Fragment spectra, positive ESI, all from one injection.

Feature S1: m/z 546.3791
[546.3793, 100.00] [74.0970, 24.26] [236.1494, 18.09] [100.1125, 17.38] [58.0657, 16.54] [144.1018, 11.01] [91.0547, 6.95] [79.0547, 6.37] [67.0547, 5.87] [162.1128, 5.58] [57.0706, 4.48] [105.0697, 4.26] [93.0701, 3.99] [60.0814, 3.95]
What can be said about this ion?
[M+H]+ of LDGTS 22:6, C32H51NO6 (rule-based lipid annotation). It comes off at 9.2 min.
Peak formulas, by exact mass: 57.0706 = C4H9+; 58.0657 = C3H8N+; 67.0547 = C5H7+; 74.0970 = C4H12N+; 79.0547 = C6H7+; 91.0547 = C7H7+; 93.0701 = C7H9+; 100.1125 = C6H14N+; 105.0697 = C8H9+; 144.1018 = C7H14NO2+; 162.1128 = C7H16NO3+; 236.1494 = C10H22NO5+; 546.3793 = C32H52NO6+ (precursor)

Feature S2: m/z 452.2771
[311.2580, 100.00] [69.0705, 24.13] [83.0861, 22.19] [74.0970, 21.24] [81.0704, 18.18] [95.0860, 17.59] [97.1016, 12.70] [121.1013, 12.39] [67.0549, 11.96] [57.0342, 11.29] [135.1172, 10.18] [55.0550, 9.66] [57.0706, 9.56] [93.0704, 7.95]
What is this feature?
Level 3: LPE 16:1 | C21H42NO7P | [M+H]+. It comes off at 9.3 min.
Peak formulas, by exact mass: 55.0550 = C4H7+; 57.0342 = C3H5O+; 57.0706 = C4H9+; 67.0549 = C5H7+; 69.0705 = C5H9+; 74.0970 = C4H12N+; 81.0704 = C6H9+; 83.0861 = C6H11+; 93.0704 = C7H9+; 95.0860 = C7H11+; 97.1016 = C7H13+; 121.1013 = C9H13+; 135.1172 = C10H15+

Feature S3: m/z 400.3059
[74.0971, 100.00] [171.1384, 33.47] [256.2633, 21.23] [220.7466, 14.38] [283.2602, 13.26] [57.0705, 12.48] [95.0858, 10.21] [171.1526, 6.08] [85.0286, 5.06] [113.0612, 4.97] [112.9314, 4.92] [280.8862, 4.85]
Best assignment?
The ion is C22H42NO5+. It comes off at 9.5 min.
Peak formulas, by exact mass: 57.0705 = C4H9+; 74.0971 = C4H12N+; 85.0286 = C4H5O2+; 95.0858 = C7H11+; 171.1384 = C10H19O2+

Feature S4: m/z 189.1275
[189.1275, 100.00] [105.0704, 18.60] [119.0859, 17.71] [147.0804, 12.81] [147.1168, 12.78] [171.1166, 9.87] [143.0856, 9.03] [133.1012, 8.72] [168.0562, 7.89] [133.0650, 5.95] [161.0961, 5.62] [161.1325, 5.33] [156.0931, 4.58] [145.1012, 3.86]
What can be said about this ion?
The ion is C13H17O+. It comes off at 9.5 min.
Peak formulas, by exact mass: 105.0704 = C8H9+ loss of C5H8O; 119.0859 = C9H11+ loss of C4H6O; 133.0650 = C9H9O+ loss of C4H8; 133.1012 = C10H13+ loss of C3H4O; 143.0856 = C11H11+ loss of C2H6O; 145.1012 = C11H13+ loss of C2H4O; 147.0804 = C10H11O+ loss of C3H6; 147.1168 = C11H15+ loss of C2H2O; 156.0931 = C12H12+•; 161.0961 = C11H13O+ loss of C2H4; 161.1325 = C12H17+ loss of CO; 171.1166 = C13H15+ loss of H2O; 189.1275 = C13H17O+ (precursor)

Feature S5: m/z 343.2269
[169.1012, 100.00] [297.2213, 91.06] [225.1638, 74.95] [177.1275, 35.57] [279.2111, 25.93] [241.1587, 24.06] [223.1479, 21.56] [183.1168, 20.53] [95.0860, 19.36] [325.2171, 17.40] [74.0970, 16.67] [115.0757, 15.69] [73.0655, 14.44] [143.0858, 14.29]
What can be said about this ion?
The ion is C22H31O3+. It comes off at 9.6 min.
Peak formulas, by exact mass: 73.0655 = C4H9O+; 95.0860 = C7H11+; 115.0757 = C6H11O2+; 143.0858 = C11H11+; 169.1012 = C13H13+; 177.1275 = C12H17O+; 183.1168 = C14H15+; 225.1638 = C17H21+; 241.1587 = C17H21O+; 279.2111 = C21H27+ loss of CH2O2 + H2O; 325.2171 = C22H29O2+ loss of H2O

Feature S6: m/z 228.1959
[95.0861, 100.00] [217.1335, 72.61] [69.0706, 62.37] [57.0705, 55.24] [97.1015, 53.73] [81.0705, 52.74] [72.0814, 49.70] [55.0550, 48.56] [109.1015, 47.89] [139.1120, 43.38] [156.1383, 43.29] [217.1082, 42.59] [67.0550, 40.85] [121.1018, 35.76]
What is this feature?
The ion is C13H26NO2+. It comes off at 9.6 min.
Peak formulas, by exact mass: 55.0550 = C4H7+; 57.0705 = C4H9+; 67.0550 = C5H7+; 69.0706 = C5H9+; 81.0705 = C6H9+; 95.0861 = C7H11+; 97.1015 = C7H13+; 109.1015 = C8H13+; 121.1018 = C9H13+; 139.1120 = C9H15O+ loss of C4H11NO; 156.1383 = C9H18NO+ loss of C4H8O

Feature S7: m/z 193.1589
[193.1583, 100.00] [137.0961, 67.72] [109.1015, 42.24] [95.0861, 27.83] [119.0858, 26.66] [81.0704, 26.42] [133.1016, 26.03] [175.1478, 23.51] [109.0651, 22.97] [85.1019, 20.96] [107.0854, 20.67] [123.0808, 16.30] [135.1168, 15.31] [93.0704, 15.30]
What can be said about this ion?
The ion is C13H21O+. It comes off at 9.7 min.
Candidates, with the chance of each: Ionone, CC(=O)C=CC1C(C)=CCCC1(C)C as [M+H]+ (0.08); 2-(3-hydroxy-3-methylbutyl)-4,4-dimethylcyclohex-2-en-1-one, CC(C)(O)CCC1=CC(C)(C)CCC1=O as [M+H-H2O]+ (0.04); 2-butyl-4,4-dimethyl-6-methylidenecyclohex-2-en-1-one, C=C1CC(C)(C)C=C(CCCC)C1=O as [M+H]+ (0.03); other (0.85)
Peak formulas, by exact mass: 81.0704 = C6H9+; 85.1019 = C6H13+; 93.0704 = C7H9+; 95.0861 = C7H11+ loss of C6H10O; 107.0854 = C8H11+ loss of C5H10O; 109.0651 = C7H9O+ loss of C6H12; 109.1015 = C8H13+ loss of C5H8O; 119.0858 = C9H11+ loss of C4H10O; 123.0808 = C8H11O+ loss of C5H10; 133.1016 = C10H13+ loss of C3H8O; 135.1168 = C10H15+ loss of C3H6O; 137.0961 = C9H13O+ loss of C4H8; 175.1478 = C13H19+ loss of H2O; 193.1583 = C13H21O+ (precursor)

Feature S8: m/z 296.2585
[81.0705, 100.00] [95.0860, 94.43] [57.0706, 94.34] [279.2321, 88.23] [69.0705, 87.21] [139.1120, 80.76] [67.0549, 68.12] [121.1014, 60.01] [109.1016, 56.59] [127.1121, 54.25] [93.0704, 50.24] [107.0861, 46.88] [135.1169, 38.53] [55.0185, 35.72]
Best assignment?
The ion is C18H34NO2+. It comes off at 9.9 min.
Peak formulas, by exact mass: 55.0185 = C3H3O+; 57.0706 = C4H9+; 67.0549 = C5H7+; 69.0705 = C5H9+; 81.0705 = C6H9+; 93.0704 = C7H9+; 95.0860 = C7H11+; 107.0861 = C8H11+; 109.1016 = C8H13+; 121.1014 = C9H13+; 127.1121 = C8H15O+; 135.1169 = C10H15+; 139.1120 = C9H15O+; 279.2321 = C18H31O2+ loss of NH3

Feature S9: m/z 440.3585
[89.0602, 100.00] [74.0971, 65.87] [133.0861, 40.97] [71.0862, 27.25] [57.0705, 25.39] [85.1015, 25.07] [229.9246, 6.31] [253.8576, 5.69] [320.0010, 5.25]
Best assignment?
The ion is C22H50NO7+. It comes off at 9.9 min.
Peak formulas, by exact mass: 57.0705 = C4H9+; 71.0862 = C5H11+; 85.1015 = C6H13+; 89.0602 = C4H9O2+; 133.0861 = C6H13O3+

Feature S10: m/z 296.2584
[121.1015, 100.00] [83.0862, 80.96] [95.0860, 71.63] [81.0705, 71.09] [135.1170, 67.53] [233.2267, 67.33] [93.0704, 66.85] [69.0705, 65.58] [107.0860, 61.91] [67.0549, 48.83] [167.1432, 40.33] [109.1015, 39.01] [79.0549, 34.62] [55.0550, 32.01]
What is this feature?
The ion is C18H34NO2+. It comes off at 10.0 min.
Peak formulas, by exact mass: 55.0550 = C4H7+; 67.0549 = C5H7+; 69.0705 = C5H9+; 79.0549 = C6H7+; 81.0705 = C6H9+; 83.0862 = C6H11+; 93.0704 = C7H9+; 95.0860 = C7H11+; 107.0860 = C8H11+; 109.1015 = C8H13+; 121.1015 = C9H13+; 135.1170 = C10H15+; 167.1432 = C11H19O+; 233.2267 = C17H29+ loss of CH5NO2

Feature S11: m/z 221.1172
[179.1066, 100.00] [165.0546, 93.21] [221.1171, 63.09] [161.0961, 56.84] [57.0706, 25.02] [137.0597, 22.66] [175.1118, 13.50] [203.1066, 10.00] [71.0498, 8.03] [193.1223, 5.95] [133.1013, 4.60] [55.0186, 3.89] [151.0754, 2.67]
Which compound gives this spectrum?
The ion is C13H17O3+. It comes off at 10.0 min.
Peak formulas, by exact mass: 57.0706 = C4H9+; 71.0498 = C4H7O+; 133.1013 = C10H13+ loss of C3H4O3; 137.0597 = C8H9O2+ loss of C5H8O; 161.0961 = C11H13O+ loss of C2H4O2; 165.0546 = C9H9O3+ loss of C4H8; 175.1118 = C12H15O+ loss of CH2O2; 179.1066 = C11H15O2+ loss of C2H2O; 193.1223 = C12H17O2+ loss of CO; 203.1066 = C13H15O2+ loss of H2O; 221.1171 = C13H17O3+ (precursor)

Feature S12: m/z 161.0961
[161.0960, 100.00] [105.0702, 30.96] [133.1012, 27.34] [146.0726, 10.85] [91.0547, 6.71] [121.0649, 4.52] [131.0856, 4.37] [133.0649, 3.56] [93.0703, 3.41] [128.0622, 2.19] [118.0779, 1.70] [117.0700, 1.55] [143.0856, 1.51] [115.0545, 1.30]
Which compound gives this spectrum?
The ion is C11H13O+. It comes off at 10.0 min.
Candidates, with the chance of each: 2,8-dimethyl-3,4-dihydro-2H-chromen-4-ol, Cc1cccc2c1OC(C)CC2O as [M+H-H2O]+ (0.04); 2,6-dimethyl-2H-chromene, Cc1ccc2c(c1)C=CC(C)O2 as [M+H]+ (0.03); 2,7-dimethyl-2H-chromene, Cc1ccc2c(c1)OC(C)C=C2 as [M+H]+ (0.03); Cc1ccc2c(c1)C(O)C(C)CO2 as [M+H-H2O]+ (in silico) (0.03); other (0.87)
Peak formulas, by exact mass: 91.0547 = C7H7+ loss of C4H6O; 93.0703 = C7H9+ loss of C4H4O; 105.0702 = C8H9+ loss of C3H4O; 115.0545 = C9H7+ loss of C2H6O; 117.0700 = C9H9+ loss of C2H4O; 121.0649 = C8H9O+ loss of C3H4; 131.0856 = C10H11+ loss of CH2O; 133.0649 = C9H9O+ loss of C2H4; 133.1012 = C10H13+ loss of CO; 143.0856 = C11H11+ loss of H2O; 146.0726 = C10H10O+•; 161.0960 = C11H13O+ (precursor)

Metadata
Source given for the study: environmental samples
MS platform: Q Exactive HF
Preparation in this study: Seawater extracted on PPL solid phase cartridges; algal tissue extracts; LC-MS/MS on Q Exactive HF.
Study design: Non-targeted LC-MS/MS of dissolved organic matter from kelp forest seawater (solid phase extracts) and of algal extracts from two sites. Water was sampled at benthos and mid-water positions along a series of numbered positions.
Extract: PPL solid phase extraction
Material: seawater dissolved organic matter
Setting: kelp forest site 2
Water position: Benthos
Study: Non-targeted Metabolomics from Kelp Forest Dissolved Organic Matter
